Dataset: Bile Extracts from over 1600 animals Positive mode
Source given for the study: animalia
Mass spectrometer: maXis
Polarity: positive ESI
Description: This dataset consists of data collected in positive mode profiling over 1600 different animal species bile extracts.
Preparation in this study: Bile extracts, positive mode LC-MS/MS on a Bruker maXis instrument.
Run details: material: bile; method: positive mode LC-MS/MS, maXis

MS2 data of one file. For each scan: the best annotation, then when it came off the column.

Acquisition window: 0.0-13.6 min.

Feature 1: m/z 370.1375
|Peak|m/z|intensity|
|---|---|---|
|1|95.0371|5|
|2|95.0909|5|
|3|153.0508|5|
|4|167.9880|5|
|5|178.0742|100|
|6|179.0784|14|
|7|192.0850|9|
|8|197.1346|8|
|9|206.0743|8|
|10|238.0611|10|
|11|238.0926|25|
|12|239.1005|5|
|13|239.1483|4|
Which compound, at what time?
Likely formula C14H19N5O7 ([M+H]+, ion C14H20N5O7+). Class: Purine nucleosides. Estimated probability 0.96. Observed at 125 s.
Assigned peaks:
- 239.1483: C11H19N4O2+
- 239.1005: C6H15N4O6+
- 238.0611: C13H8N3O2+
- 206.0743: C13H8N3+
- 153.0508: C3H9N2O5+

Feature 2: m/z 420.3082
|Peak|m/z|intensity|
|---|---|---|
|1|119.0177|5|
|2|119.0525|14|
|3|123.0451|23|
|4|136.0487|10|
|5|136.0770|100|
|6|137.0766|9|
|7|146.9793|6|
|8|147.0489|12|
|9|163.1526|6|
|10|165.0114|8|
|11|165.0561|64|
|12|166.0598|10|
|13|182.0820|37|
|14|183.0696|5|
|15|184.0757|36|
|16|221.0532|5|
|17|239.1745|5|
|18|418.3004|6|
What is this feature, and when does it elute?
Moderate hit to Tyr-C16:0, c1cc(O)ccc1CC(NC(=O)CCCCCCCCCCCCCCC)C(=O)O; C25H41NO4 as [M+H]+. The formula is firmer than the structure. Chain isomers are possible. Compound class: Organic acids and derivatives / Carboxylic acids and derivatives. Observed at 410 s.
Assigned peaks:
- 182.0820: C9H12NO3+
- 165.0561: C9H9O3+
- 136.0770: C8H10NO+
- 123.0451: C7H7O2+

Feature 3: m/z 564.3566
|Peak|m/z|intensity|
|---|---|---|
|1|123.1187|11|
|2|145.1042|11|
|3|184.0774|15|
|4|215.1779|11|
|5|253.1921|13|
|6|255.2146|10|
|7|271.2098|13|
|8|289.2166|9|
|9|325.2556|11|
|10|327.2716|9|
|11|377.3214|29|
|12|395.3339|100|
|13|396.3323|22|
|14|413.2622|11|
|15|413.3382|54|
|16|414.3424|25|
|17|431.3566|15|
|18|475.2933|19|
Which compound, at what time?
The ion is C28H54NO8S+. Class: Steroids and steroid derivatives. Estimated probability 0.94. Observed at 309 s.
Assigned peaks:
- 475.2933: C28H43O4S+
- 431.3566: C25H51O3S+
- 396.3323: C24H46NOS+
- 395.3339: C25H47OS+
- 377.3214: C25H45S+
- 327.2716: C20H39OS+
- 325.2556: C20H37OS+
- 289.2166: C19H29O2+
- 215.1779: C16H23+
- 184.0774: C12H10NO+
- 145.1042: C8H17S+
- 123.1187: C9H15+

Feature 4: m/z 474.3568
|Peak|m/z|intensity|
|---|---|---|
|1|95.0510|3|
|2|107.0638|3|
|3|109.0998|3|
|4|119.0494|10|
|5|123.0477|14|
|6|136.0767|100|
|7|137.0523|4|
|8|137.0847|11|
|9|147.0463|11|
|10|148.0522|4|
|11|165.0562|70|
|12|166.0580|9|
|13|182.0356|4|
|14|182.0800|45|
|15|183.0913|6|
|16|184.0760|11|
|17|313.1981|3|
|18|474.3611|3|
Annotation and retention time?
The ion is C29H48NO4+. Class: Carboxylic acids and derivatives. Estimated probability 1.00. Observed at 444 s.
Assigned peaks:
- 474.3611: C29H48NO4+ precursor
- 184.0760: C12H10NO+
- 182.0800: C9H12NO3+
- 165.0562: C9H9O3+
- 147.0463: C9H7O2+
- 136.0767: C8H10NO+
- 119.0494: C8H7O+

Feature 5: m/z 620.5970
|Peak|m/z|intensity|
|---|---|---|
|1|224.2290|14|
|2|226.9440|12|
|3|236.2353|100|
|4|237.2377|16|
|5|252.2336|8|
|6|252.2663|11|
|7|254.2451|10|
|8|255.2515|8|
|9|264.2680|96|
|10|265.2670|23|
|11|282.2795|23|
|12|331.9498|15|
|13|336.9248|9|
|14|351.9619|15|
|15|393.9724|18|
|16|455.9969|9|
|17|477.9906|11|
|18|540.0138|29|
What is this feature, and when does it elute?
ceramide; Cer 40:2;O2; C40H77NO3; [M+H]+. Observed at 638 s.
Assigned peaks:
- 282.2795: C18H36NO+
- 264.2680: C18H34N+
- 252.2336: C16H30NO+
- 236.2353: C16H30N+

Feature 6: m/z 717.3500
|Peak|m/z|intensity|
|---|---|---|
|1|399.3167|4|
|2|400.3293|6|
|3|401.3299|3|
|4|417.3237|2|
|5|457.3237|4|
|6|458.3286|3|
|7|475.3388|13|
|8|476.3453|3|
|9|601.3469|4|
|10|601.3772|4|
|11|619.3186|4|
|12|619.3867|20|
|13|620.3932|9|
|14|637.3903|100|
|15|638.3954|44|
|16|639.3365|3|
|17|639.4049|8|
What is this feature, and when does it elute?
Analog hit: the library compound | CC(CCCC(C)(O)COS(=O)(=O)O)C1CCC2C3C(O)CC4CC(O)CCC4(C)C3CC(O)C12C | [M+Na]+ | delta +162.0528 | +C6H10O5. Ion C33H58NaO13S+, neutral C33H58O13S. The formula is firmer than the structure. Observed at 265 s.
Assigned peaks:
- 637.3903: C33H58NaO10+
- 401.3299: C23H45O5+

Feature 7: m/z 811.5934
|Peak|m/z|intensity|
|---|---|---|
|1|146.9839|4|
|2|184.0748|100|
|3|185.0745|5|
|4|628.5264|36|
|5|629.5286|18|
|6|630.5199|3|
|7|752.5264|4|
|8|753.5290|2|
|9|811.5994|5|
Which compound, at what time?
Formula C43H85N2O8P ([M+Na]+), rings plus double bonds: 3. No structure assigned. Observed at 456 s.

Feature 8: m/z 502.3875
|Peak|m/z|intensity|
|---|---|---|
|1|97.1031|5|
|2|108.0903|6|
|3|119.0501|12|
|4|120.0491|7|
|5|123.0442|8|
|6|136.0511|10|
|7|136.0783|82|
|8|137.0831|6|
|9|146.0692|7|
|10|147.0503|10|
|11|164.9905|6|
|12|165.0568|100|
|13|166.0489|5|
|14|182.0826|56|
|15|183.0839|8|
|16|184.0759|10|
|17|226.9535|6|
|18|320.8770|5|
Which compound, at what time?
The ion is C31H52NO4+. Class: Carboxylic acids and derivatives. Estimated probability 1.00. Observed at 471 s.
Assigned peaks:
- 184.0759: C12H10NO+
- 182.0826: C9H12NO3+
- 166.0489: C8H8NO3+
- 165.0568: C9H9O3+
- 123.0442: C7H7O2+
- 119.0501: C8H7O+
- 97.1031: C7H13+

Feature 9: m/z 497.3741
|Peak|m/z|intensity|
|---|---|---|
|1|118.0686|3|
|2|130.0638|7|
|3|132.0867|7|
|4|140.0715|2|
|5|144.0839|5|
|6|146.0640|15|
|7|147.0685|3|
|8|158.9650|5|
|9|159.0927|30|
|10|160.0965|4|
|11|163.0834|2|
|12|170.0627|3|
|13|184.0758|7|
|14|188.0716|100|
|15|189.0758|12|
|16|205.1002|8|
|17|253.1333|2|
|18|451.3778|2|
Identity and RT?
The ion is C31H49N2O3+. Class: Carboxylic acids and derivatives. Estimated probability 1.00. Observed at 467 s.
Assigned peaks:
- 188.0716: C11H10NO2+
- 184.0758: C12H10NO+
- 159.0927: C10H11N2+
- 130.0638: C9H8N+

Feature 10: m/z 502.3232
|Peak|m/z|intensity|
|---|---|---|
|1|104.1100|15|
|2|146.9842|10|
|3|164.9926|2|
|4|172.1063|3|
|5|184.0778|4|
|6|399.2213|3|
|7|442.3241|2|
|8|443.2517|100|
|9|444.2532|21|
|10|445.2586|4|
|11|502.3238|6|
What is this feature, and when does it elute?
Level 3: C24H50NO6P | [M+Na]+ | LPC O-16:1 or isomer. Double-bond position and branching are not determined. (ether lysophosphatidylcholine). Observed at 348 s.
Assigned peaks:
- 502.3238: C24H50NNaO6P+ precursor
- 443.2517: C21H41NaO6P+

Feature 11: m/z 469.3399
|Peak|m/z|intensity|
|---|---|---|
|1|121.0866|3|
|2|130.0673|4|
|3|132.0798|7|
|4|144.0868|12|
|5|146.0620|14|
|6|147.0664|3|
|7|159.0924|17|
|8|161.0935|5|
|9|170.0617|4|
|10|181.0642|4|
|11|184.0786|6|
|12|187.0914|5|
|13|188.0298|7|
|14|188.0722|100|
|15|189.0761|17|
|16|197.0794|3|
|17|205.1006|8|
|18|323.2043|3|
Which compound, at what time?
The ion is C29H45N2O3+. Class: Carboxylic acids and derivatives. Estimated probability 1.00. Observed at 443 s.
Assigned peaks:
- 205.1006: C16H13+
- 188.0722: C11H10NO2+
- 170.0617: C11H8NO+
- 161.0935: C6H13N2O3+
- 159.0924: C10H11N2+
- 146.0620: C9H8NO+
- 132.0798: C9H10N+

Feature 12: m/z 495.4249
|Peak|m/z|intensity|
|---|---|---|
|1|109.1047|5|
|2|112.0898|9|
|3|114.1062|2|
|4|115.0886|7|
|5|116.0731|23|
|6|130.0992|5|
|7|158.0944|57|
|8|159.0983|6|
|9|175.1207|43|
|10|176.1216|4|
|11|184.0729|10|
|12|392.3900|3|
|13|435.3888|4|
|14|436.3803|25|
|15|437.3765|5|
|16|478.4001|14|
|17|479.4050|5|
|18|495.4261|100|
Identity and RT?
Likely formula C28H54N4O3 ([M+H]+, ion C28H55N4O3+). Class: Carboxylic acids and derivatives. Estimated probability 0.97. Observed at 386 s.
Assigned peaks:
- 495.4261: C28H55N4O3+ precursor
- 478.4001: C28H52N3O3+
- 437.3765: C26H49N2O3+
- 436.3803: C27H50NO3+
- 392.3900: C26H50NO+
- 184.0729: C7H10N3O3+
- 175.1207: C6H15N4O2+
- 115.0886: C5H11N2O+

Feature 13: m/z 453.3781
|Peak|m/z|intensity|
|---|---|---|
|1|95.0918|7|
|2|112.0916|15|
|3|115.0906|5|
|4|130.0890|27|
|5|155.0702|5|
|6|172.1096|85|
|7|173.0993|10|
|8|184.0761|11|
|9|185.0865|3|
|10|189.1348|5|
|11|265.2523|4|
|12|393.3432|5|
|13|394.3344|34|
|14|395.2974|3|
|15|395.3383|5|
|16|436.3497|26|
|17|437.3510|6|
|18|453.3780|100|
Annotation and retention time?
Likely formula C25H48N4O3 ([M+H]+, ion C25H49N4O3+). Class: Carboxylic acids and derivatives. Estimated probability 0.93. Observed at 354 s.
Assigned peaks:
- 453.3780: C25H49N4O3+ precursor
- 436.3497: C25H46N3O3+
- 394.3344: C24H44NO3+
- 265.2523: C18H33O+
- 189.1348: C7H17N4O2+
- 184.0761: C12H10NO+
- 172.1096: C7H14N3O2+
- 155.0702: C8H11O3+

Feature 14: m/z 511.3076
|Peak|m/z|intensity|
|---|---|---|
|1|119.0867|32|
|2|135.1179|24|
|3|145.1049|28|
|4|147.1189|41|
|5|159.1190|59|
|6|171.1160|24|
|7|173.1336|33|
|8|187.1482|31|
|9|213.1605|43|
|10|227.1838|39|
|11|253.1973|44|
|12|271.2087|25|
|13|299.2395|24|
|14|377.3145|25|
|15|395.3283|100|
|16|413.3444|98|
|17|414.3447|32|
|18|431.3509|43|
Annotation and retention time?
Level 3: related to the [M+H-2H2O]+ ion of a known compound, CC(CCC(CCO)OS(=O)(=O)O)C1CCC2C3C(O)CC4CC(O)CCC4(C)C3CC(O)C12C, with +C2H4 (+28.0313 Da). Ion formula C28H47O6S+. The link is tentative. Observed at 308 s.
Assigned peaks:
- 431.3509: C28H47O3+
- 413.3444: C28H45O2+
- 227.1838: C14H27S+
- 187.1482: C14H19+
- 173.1336: C13H17+
- 171.1160: C13H15+
- 145.1049: C8H17S+
- 135.1179: C10H15+
- 119.0867: C9H11+

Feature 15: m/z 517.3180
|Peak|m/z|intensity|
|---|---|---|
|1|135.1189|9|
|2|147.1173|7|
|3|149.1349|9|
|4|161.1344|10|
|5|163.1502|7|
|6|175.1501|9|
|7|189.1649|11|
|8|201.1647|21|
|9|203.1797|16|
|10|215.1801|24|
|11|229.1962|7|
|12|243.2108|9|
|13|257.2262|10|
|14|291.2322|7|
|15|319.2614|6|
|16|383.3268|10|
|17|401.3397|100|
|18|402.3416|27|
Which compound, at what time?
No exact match. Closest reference: CARP toxin, CC(CCCC(CO)COS(=O)(=O)O)C1CCC2C3C(O)CC4CC(O)CCC4(C)C3CC(O)C12C ([M+H-H2O]+ 515.3037), shifted by +2.0157 (+H2). Ion formula C27H49O7S+. Probably two more hydrogens (a reduced form); the site is not known. The link is tentative. Observed at 316 s.
Assigned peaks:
- 291.2322: C19H31O2+
- 257.2262: C19H29+
- 243.2108: C18H27+
- 229.1962: C17H25+
- 215.1801: C16H23+
- 203.1797: C15H23+
- 201.1647: C15H21+
- 189.1649: C14H21+
- 163.1502: C12H19+
- 161.1344: C12H17+
- 149.1349: C11H17+
- 147.1173: C11H15+
- 135.1189: C10H15+
